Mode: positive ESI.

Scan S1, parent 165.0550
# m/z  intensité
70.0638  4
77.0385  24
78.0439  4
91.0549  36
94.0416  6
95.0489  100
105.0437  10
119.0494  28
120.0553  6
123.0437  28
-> Ion formula C9H9O3+; adduct and structure open. (p = 1.00). It comes off at 0.4 min.
Peak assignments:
77.0385 C6H5+ loss of C3H4O3
91.0549 C7H7+ loss of C2H2O3
95.0489 C6H7O+ loss of C3H2O2
119.0494 C8H7O+ loss of CH2O2
123.0437 C7H7O2+ loss of C2H2O

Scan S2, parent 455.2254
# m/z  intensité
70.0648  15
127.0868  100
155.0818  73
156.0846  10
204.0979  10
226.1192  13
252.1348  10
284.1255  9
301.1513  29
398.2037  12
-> C19H31N6O7+; most likely C19H30N6O7 as [M+H]+. No structure assigned. (p = 0.95). It comes off at 0.4 min.
Possible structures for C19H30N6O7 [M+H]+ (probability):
NCC(=O)N1CCCC1C(=O)N1CCCC1C(=O)NC(CCC(N)=O)C(=O)NCC(=O)O (in silico): 21%
not listed: 79%
Peak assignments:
70.0648 C4H8N+
127.0868 C6H11N2O+
155.0818 C7H11N2O2+
204.0979 C7H14N3O4+
226.1192 C10H16N3O3+
252.1348 C12H18N3O3+
284.1255 C12H18N3O5+
301.1513 C12H21N4O5+
398.2037 C17H28N5O6+ loss of C2H3NO

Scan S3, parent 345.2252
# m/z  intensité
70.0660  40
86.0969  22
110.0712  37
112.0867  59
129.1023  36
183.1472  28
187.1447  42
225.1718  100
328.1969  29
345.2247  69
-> C14H29N6O4+; most likely C14H28N6O4 as [M+H]+. No structure assigned. (p = 0.95). It comes off at 0.4 min.
Possible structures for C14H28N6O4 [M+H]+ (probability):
Arg-Leu-Gly, CC(C)CC(NC(=O)C(N)CCCN=C(N)N)C(=O)NCC(=O)O: 16%
Arg-Ile-Gly, CCC(C)C(NC(=O)C(N)CCCN=C(N)N)C(=O)NCC(=O)O: 10%
not listed: 74%
Peak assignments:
70.0660 C4H8N+
86.0969 C5H12N+
110.0712 C5H8N3+
112.0867 C5H10N3+
129.1023 C6H13N2O+
187.1447 C9H19N2O2+
225.1718 C11H21N4O+
328.1969 C14H26N5O4+ loss of NH3
345.2247 C14H29N6O4+ precursor

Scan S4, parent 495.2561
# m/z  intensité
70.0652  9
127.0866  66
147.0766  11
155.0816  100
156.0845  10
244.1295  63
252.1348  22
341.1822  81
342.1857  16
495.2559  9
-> C22H35N6O7+; most likely C22H34N6O7 as [M+H]+. No structure assigned. Class: Polypeptides. (p = 1.00). It comes off at 0.5 min.
Possible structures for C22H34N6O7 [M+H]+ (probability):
NCC(=O)N1CCCC1C(=O)N1CCCC1C(=O)N1CCCC1C(=O)NC(CCC(N)=O)C(=O)O (in silico): 23%
not listed: 77%
Peak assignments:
70.0652 C4H8N+
127.0866 C6H11N2O+
147.0766 C5H11N2O3+
155.0816 C7H11N2O2+
244.1295 C10H18N3O4+
252.1348 C12H18N3O3+
341.1822 C15H25N4O5+
495.2559 C22H35N6O7+ precursor

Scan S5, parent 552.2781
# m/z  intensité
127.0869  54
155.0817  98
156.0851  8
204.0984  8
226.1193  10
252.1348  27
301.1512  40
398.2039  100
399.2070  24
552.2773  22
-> C24H38N7O8+; most likely C24H37N7O8 as [M+H]+. No structure assigned. (p = 0.98). It comes off at 0.6 min.
Possible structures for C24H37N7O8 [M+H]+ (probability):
NCC(=O)N1CCCC1C(=O)N1CCCC1C(=O)N1CCCC1C(=O)NC(CCC(N)=O)C(=O)NCC(=O)O (in silico): 22%
not listed: 78%
Peak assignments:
127.0869 C6H11N2O+
155.0817 C7H11N2O2+
226.1193 C10H16N3O3+
252.1348 C12H18N3O3+
301.1512 C12H21N4O5+
398.2039 C17H28N5O6+
552.2773 C24H38N7O8+ precursor

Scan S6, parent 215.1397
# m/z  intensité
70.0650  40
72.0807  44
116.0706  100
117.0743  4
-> C10H18N2O3, seen as [M+H]+. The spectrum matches Valylproline, CC(C)C(N)C(=O)N1CCCC1C(=O)O (MSI level 2). It comes off at 0.6 min.
Peak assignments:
70.0650 C4H8N+ pyrrolinium (proline/pyrrolidine immonium)
72.0807 C4H10N+ valine immonium
116.0706 C5H10NO2+ (*N1CCCC1C(=O)O)

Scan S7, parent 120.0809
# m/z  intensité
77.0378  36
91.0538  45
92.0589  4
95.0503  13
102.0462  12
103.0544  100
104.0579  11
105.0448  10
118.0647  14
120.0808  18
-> Ion formula C8H10N+; adduct and structure open. (p = 1.00). It comes off at 0.6 min.
Peak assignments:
77.0378 C6H5+ loss of C2H5N
91.0538 C7H7+ loss of CH3N
102.0462 C8H6+•
103.0544 C8H7+ loss of NH3
120.0808 C8H10N+ precursor

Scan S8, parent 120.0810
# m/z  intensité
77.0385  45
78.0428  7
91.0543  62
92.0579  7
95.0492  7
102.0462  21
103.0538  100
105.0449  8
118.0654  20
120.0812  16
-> Ion formula C8H10N+; adduct and structure open. (p = 1.00). It comes off at 0.7 min.
Peak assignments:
77.0385 C6H5+ loss of C2H5N
91.0543 C7H7+ loss of CH3N
102.0462 C8H6+•
103.0538 C8H7+ loss of NH3
120.0812 C8H10N+ precursor

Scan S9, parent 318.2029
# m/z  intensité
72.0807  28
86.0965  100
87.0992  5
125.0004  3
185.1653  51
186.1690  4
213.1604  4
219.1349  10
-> C14H28N3O5+; most likely C14H27N3O5 as [M+H]+. No structure assigned. (p = 0.98). It comes off at 0.7 min.
Possible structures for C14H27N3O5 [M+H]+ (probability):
Val-Ile-Ser, CCC(C)C(NC(=O)C(N)C(C)C)C(=O)NC(CO)C(=O)O: 13%
Val-Leu-Ser, CC(C)CC(NC(=O)C(N)C(C)C)C(=O)NC(CO)C(=O)O: 6%
Ile-Val-Ser, CCC(C)C(N)C(=O)NC(C(=O)NC(CO)C(=O)O)C(C)C: 6%
Leu-Val-Ser, CC(C)CC(N)C(=O)NC(C(=O)NC(CO)C(=O)O)C(C)C: 3%
not listed: 72%
Peak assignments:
72.0807 C4H10N+
86.0965 C5H12N+
185.1653 C10H21N2O+
219.1349 C9H19N2O4+ loss of C5H9NO

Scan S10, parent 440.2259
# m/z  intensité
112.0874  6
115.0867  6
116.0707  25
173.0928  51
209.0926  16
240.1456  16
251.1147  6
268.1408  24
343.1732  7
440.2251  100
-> C18H30N7O6+; most likely C18H29N7O6 as [M+H]+. No structure assigned. Class: Polypeptides. (p = 0.98). It comes off at 0.7 min.
Possible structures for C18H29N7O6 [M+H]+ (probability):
N=C(N)NCCCC(NC(=O)C1CCC(=O)N1)C(=O)NCC(=O)N1CCCC1C(=O)O (in silico): 21%
not listed: 79%
Peak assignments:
112.0874 C5H10N3+
115.0867 C5H11N2O+
116.0707 C5H10NO2+
173.0928 C7H13N2O3+
209.0926 C10H13N2O3+
251.1147 C11H15N4O3+
268.1408 C11H18N5O3+
343.1732 C13H23N6O5+ loss of C5H7NO
440.2251 C18H30N7O6+ precursor

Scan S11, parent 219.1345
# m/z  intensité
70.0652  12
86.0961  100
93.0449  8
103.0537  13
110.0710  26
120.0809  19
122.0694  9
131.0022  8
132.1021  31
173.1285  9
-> C9H19N2O4+; most likely C9H18N2O4 as [M+H]+. No structure assigned. (p = 1.00). It comes off at 0.7 min.
Possible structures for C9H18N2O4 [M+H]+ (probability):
Ser-Ile, CCC(C)C(NC(=O)C(N)CO)C(=O)O: 15%
Serylleucine, CC(C)CC(NC(=O)C(N)CO)C(=O)O: 13%
not listed: 72%
Peak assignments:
70.0652 C4H8N+
86.0961 C5H12N+
93.0449 C5H5N2+
103.0537 C8H7+
120.0809 C8H10N+ loss of CH9NO4
132.1021 C6H14NO2+ loss of C3H5NO2
173.1285 C8H17N2O2+ loss of CH2O2

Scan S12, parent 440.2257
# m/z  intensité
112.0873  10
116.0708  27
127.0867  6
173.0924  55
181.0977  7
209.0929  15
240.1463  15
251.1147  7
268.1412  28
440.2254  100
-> C18H30N7O6+; most likely C18H29N7O6 as [M+H]+. No structure assigned. (p = 0.98). It comes off at 0.8 min.
Possible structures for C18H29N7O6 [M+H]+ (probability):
N=C(N)NCCCC(NC(=O)C1CCC(=O)N1)C(=O)NCC(=O)N1CCCC1C(=O)O (in silico): 21%
not listed: 79%
Peak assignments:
112.0873 C5H10N3+
116.0708 C5H10NO2+
127.0867 C6H11N2O+
173.0924 C7H13N2O3+
181.0977 C9H13N2O2+
209.0929 C10H13N2O3+
251.1147 C11H15N4O3+
268.1412 C11H18N5O3+
440.2254 C18H30N7O6+ precursor

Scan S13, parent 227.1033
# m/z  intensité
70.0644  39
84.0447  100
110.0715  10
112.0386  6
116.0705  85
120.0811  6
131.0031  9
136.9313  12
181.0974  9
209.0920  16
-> Tentative: PyroGlu-Pro (C10H14N2O4, [M+H]+), O=C1CCC(C(=O)N2CCCC2C(=O)O)N1, or a close isomer. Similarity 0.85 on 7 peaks. It comes off at 0.8 min.
Peak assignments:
70.0644 C4H8N+
84.0447 C4H6NO+
116.0705 C5H10NO2+
181.0974 C9H13N2O2+ loss of CH2O2
209.0920 C10H13N2O3+ loss of H2O

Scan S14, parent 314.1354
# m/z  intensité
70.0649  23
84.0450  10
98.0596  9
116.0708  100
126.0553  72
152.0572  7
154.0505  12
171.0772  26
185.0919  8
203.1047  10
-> C13H20N3O6+; most likely C13H19N3O6 as [M+H]+. No structure assigned. (p = 0.95). It comes off at 0.8 min.
Possible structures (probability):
O=C1CCC(C(=O)NC(CO)C(=O)N2CCCC2C(=O)O)N1 as [M+H]+ (in silico): 19%
Glu-Ser-Pro, NC(CCC(=O)O)C(=O)NC(CO)C(=O)N1CCCC1C(=O)O as [M+H-H2O]+: 4%
not listed: 77%
Peak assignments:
70.0649 C4H8N+
84.0450 C4H6NO+
98.0596 C5H8NO+
116.0708 C5H10NO2+
126.0553 C6H8NO2+
154.0505 C7H8NO3+
171.0772 C7H11N2O3+
185.0919 C8H13N2O3+
203.1047 C11H13N3O+•

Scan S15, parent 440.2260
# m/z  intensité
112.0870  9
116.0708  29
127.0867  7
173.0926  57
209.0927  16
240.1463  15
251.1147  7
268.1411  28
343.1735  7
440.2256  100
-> C18H30N7O6+; most likely C18H29N7O6 as [M+H]+. No structure assigned. Class: Polypeptides. (p = 0.98). It comes off at 0.8 min.
Possible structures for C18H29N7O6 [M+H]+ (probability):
N=C(N)NCCCC(NC(=O)C1CCC(=O)N1)C(=O)NCC(=O)N1CCCC1C(=O)O (in silico): 21%
not listed: 79%
Peak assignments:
112.0870 C5H10N3+
116.0708 C5H10NO2+
127.0867 C6H11N2O+
173.0926 C7H13N2O3+
209.0927 C10H13N2O3+
251.1147 C11H15N4O3+
268.1411 C11H18N5O3+
343.1735 C13H23N6O5+ loss of C5H7NO
440.2256 C18H30N7O6+ precursor

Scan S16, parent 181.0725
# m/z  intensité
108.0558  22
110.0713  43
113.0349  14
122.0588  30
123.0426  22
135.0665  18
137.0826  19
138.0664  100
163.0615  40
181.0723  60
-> Neutral formula C7H8N4O2 ([M+H]+); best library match Theobromine, SMILES Cn1cnc2c1c(=O)[nH]c(=O)n2C. It comes off at 1.1 min.
Peak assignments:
108.0558 C5H6N3+ loss of C2H3NO2
110.0713 C5H8N3+ loss of C2HNO2
113.0349 C4H5N2O2+ loss of C3H4N2
122.0588 C5H6N4+•
123.0426 C5H5N3O+•
135.0665 C6H7N4+ loss of CH2O2
137.0826 C6H9N4+ loss of CO2
138.0664 C6H8N3O+ loss of HNCO
163.0615 C7H7N4O+ loss of H2O
181.0723 C7H9N4O2+ precursor

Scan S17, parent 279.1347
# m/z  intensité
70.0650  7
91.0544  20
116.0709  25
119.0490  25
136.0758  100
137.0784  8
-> Level 2: tyrosyl-proline | C14H18N2O4 | [M+H]+ | NC(Cc1ccc(O)cc1)C(=O)N1CCCC1C(=O)O. It comes off at 1.1 min.
Peak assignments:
70.0650 C4H8N+ pyrrolinium (proline/pyrrolidine immonium)
91.0544 C7H7+ benzyl/tropylium
116.0709 C5H10NO2+ (*N1CCCC1C(=O)O)
119.0490 C8H7O+
136.0758 C8H10NO+ tyrosine immonium

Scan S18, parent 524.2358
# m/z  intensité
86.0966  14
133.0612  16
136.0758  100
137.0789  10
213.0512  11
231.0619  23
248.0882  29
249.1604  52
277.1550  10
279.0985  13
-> C23H34N5O9+; most likely C23H33N5O9 as [M+H]+. No structure assigned. Class: Polypeptides. (p = 1.00). It comes off at 1.3 min.
Peak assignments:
86.0966 C5H12N+
133.0612 C4H9N2O3+
136.0758 C8H10NO+
213.0512 C8H9N2O5+
231.0619 C8H11N2O6+
248.0882 C8H14N3O6+
249.1604 C14H21N2O2+
277.1550 C15H21N2O3+
279.0985 C13H15N2O5+

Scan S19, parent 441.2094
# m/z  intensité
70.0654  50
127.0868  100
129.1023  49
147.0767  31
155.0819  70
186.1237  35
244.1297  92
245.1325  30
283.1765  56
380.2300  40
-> C18H29N6O7+; most likely C18H28N6O7 as [M+H]+. No structure assigned. (p = 0.93). It comes off at 1.8 min.
Possible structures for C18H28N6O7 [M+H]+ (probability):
NC(=O)CCC(NC(=O)C1CCCN1C(=O)C1CCCN1C(=O)CNC(N)=O)C(=O)O (in silico): 17%
not listed: 83%
Peak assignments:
70.0654 C4H8N+
127.0868 C6H11N2O+
129.1023 C6H13N2O+
147.0767 C5H11N2O3+
155.0819 C7H11N2O2+
186.1237 C8H16N3O2+
244.1297 C10H18N3O4+

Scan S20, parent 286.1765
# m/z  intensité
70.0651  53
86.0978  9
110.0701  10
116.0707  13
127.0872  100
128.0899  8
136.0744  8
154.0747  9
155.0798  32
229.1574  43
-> C13H24N3O4+; most likely C13H23N3O4 as [M+H]+. No structure assigned. (p = 0.98). It comes off at 2.2 min.
Peak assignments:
70.0651 C4H8N+
116.0707 C5H10NO2+
127.0872 C6H11N2O+

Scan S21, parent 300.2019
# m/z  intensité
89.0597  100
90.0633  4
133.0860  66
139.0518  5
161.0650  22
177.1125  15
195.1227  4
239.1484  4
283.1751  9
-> Hexaethylene glycol, OCCOCCOCCOCCOCCOCCO; C12H26O7, [M+NH4]+. No standard was run. (p = 0.92). It comes off at 2.6 min.
Possible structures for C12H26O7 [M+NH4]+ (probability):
Hexaethylene glycol, OCCOCCOCCOCCOCCOCCO: 92%
not listed: 8%
Peak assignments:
89.0597 C4H9O2+ (*CCOCCO)
133.0860 C6H13O3+ (*CCOCCOCCO)
195.1227 C8H19O5+ (*OCCOCCOCCOCCO)
239.1484 C10H23O6+ (*OCCOCCOCCOCCOCCO)
283.1751 C12H27O7+ loss of NH3

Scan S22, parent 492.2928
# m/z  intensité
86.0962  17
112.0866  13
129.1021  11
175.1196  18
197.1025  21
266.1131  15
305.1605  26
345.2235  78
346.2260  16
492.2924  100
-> C23H38N7O5+; most likely C23H37N7O5 as [M+H]+. No structure assigned. Class: Polypeptides. (p = 0.95). It comes off at 2.8 min.
Possible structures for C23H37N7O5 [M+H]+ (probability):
CCC(C)C(N)C(=O)NCC(=O)NC(CCCNC(=N)N)C(=O)NC(Cc1ccccc1)C(=O)O (in silico): 17%
not listed: 83%
Peak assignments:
86.0962 C5H12N+
112.0866 C5H10N3+
129.1021 C6H13N2O+
175.1196 C6H15N4O2+
266.1131 C12H16N3O4+
305.1605 C15H21N4O3+
345.2235 C14H29N6O4+
492.2924 C23H38N7O5+ precursor

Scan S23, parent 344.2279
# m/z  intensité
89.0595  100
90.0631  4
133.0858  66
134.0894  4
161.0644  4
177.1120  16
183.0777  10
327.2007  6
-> Formula C14H30O8, ion [M+NH4]+. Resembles heptaethylene glycol (OCCOCCOCCOCCOCCOCCOCCO) but not peak for peak; possibly an isomer. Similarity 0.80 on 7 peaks. It comes off at 2.9 min.
Peak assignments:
89.0595 C4H9O2+
133.0858 C6H13O3+

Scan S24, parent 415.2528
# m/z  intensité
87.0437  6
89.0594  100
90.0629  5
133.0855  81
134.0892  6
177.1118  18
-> Level 3: C18H38O10 | [M+H]+ | Nonaethylene glycol or isomer | OCCOCCOCCOCCOCCOCCOCCOCCOCCO. It comes off at 3.2 min.
Peak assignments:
87.0437 C4H7O2+
89.0594 C4H9O2+
133.0855 C6H13O3+
177.1118 C8H17O4+

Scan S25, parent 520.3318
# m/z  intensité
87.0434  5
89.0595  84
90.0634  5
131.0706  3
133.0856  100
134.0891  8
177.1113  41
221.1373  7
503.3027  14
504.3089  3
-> Putatively undecaethylene glycol (C22H46O12, [M+NH4]+): OCCOCCOCCOCCOCCOCCOCCOCCOCCOCCOCCO. It comes off at 3.4 min.
Peak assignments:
87.0434 C4H7O2+
89.0595 C4H9O2+ (*CCOCCO)
131.0706 C6H11O3+
133.0856 C6H13O3+ (*CCOCCOCCO)
177.1113 C8H17O4+ (*CCOCCOCCOCCO)
221.1373 C10H21O5+ (*CCOCCOCCOCCOCCO)

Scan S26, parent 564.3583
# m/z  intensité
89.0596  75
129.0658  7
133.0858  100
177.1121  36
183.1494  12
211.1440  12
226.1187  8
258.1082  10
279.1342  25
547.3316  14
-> Ion formula C24H54NO13+; adduct and structure open. (p = 1.00). It comes off at 3.5 min.
Peak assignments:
89.0596 C4H9O2+
133.0858 C6H13O3+
177.1121 C8H17O4+
547.3316 C24H51O13+ loss of NH3

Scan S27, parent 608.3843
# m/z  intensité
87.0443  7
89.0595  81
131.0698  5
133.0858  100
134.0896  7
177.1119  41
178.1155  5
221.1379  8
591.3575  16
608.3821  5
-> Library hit: HO-PEG13-OH; C26H54O14; [M+NH4]+; OCCOCCOCCOCCOCCOCCOCCOCCOCCOCCOCCOCCOCCO. It comes off at 3.6 min.
Peak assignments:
87.0443 C4H7O2+
89.0595 C4H9O2+ (*CCOCCO)
133.0858 C6H13O3+ (*CCOCCOCCO)
177.1119 C8H17O4+ (*CCOCCOCCOCCO)
221.1379 C10H21O5+ (*CCOCCOCCOCCOCCO)
608.3821 C26H58NO14+ precursor

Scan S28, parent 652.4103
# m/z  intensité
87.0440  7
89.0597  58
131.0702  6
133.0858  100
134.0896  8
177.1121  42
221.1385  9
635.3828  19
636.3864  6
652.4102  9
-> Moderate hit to HO-PEG14-OH, OCCOCCOCCOCCOCCOCCOCCOCCOCCOCCOCCOCCOCCOCCO; C28H58O15 as [M+NH4]+. The formula is firmer than the structure. It comes off at 3.6 min.
Peak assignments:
87.0440 C4H7O2+
89.0597 C4H9O2+
131.0702 C6H11O3+
133.0858 C6H13O3+
177.1121 C8H17O4+
221.1385 C10H21O5+
652.4102 C28H62NO15+ precursor

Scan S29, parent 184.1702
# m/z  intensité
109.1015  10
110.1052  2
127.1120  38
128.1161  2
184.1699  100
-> Ion formula C11H22NO+; adduct and structure open. (p = 1.00). It comes off at 3.8 min.
Peak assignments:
109.1015 C8H13+ loss of C3H9NO
127.1120 C8H15O+ loss of C3H7N
184.1699 C11H22NO+ precursor

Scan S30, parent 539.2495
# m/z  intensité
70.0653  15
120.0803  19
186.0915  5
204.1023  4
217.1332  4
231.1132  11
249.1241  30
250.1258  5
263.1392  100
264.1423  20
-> Ion formula C28H35N4O7+; adduct and structure open. (p = 1.00). It comes off at 3.9 min.
Peak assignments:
70.0653 C4H8N+
120.0803 C8H10N+
186.0915 C12H12NO+
204.1023 C12H14NO2+
217.1332 C13H17N2O+
231.1132 C13H15N2O2+
249.1241 C13H17N2O3+
263.1392 C14H19N2O3+

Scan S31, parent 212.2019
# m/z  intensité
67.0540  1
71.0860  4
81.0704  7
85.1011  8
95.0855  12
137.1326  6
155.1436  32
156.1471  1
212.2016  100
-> Ion formula C13H26NO+; adduct and structure open. (p = 1.00). It comes off at 4.6 min.
Peak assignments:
71.0860 C5H11+
81.0704 C6H9+
85.1011 C6H13+
95.0855 C7H11+
137.1326 C10H17+ loss of C3H9NO
155.1436 C10H19O+ loss of C3H7N
212.2016 C13H26NO+ precursor

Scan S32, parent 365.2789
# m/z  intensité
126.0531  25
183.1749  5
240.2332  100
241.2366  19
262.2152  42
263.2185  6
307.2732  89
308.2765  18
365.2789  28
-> [M+Na]+ of C19H38N2O3: Lauramidopropyl betaine, CCCCCCCCCCCC(=O)NCCC[N+](C)(C)CC(=O)[O-], or an isomer much like it. Class: Carboxylic acids and derivatives. (p = 0.97). It comes off at 5.3 min.
Possible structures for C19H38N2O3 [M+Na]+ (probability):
Lauramidopropyl betaine, CCCCCCCCCCCC(=O)NCCC[N+](C)(C)CC(=O)[O-]: 97%
not listed: 3%
Peak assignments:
126.0531 C4H9NNaO2+
183.1749 C12H23O+
240.2332 C15H30NO+
365.2789 C19H38N2NaO3+ precursor

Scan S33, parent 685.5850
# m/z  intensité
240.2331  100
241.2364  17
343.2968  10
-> Ion formula C38H77N4O6+; adduct and structure open. (p = 0.97). It comes off at 5.3 min.
Possible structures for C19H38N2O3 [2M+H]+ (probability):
Lauramidopropyl betaine, CCCCCCCCCCCC(=O)NCCC[N+](C)(C)CC(=O)[O-]: 30%
not listed: 70%
Peak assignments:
240.2331 C15H30NO+
343.2968 C19H39N2O3+

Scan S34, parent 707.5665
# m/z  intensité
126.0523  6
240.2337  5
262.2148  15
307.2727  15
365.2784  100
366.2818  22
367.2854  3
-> Ion formula C38H76N4NaO6+; adduct and structure open. Class: Carboxylic acids and derivatives. (p = 0.98). It comes off at 5.3 min.
Peak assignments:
240.2337 C15H30NO+

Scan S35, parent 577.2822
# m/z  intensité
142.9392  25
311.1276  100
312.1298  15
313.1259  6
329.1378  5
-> No annotation. It comes off at 5.8 min.

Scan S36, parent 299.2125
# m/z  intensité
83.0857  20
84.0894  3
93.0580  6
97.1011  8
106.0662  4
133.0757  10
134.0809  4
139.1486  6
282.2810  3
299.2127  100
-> Ion formula C19H27N2O+; adduct and structure open. (p = 0.98). It comes off at 6.3 min.
Peak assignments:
83.0857 C6H11+
93.0580 C6H7N+•
97.1011 C7H13+
106.0662 C7H8N+
133.0757 C8H9N2+
139.1486 C10H19+
299.2127 C19H27N2O+ precursor

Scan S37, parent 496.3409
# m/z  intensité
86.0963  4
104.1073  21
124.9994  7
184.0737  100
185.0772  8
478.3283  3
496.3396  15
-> LPC 16:0, C24H50NO7P, [M+H]+; lysophosphatidylcholine by its class-specific fragments. It comes off at 6.6 min.
Peak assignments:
104.1073 C5H14NO+
124.9994 C2H6O4P+
184.0737 C5H15NO4P+
496.3396 C24H51NO7P+ precursor

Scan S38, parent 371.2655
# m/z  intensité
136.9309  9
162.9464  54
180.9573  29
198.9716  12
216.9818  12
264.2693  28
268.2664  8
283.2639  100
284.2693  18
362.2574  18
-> Unknown. It comes off at 6.9 min.

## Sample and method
Organism or sample type: Homo sapiens
Instrument: maXis
Material: saliva
Method: Vials
Extract: methanol
Treatment: after tooth brushing
Time: time point 2
Study: SEED - Saliva Metabolomics
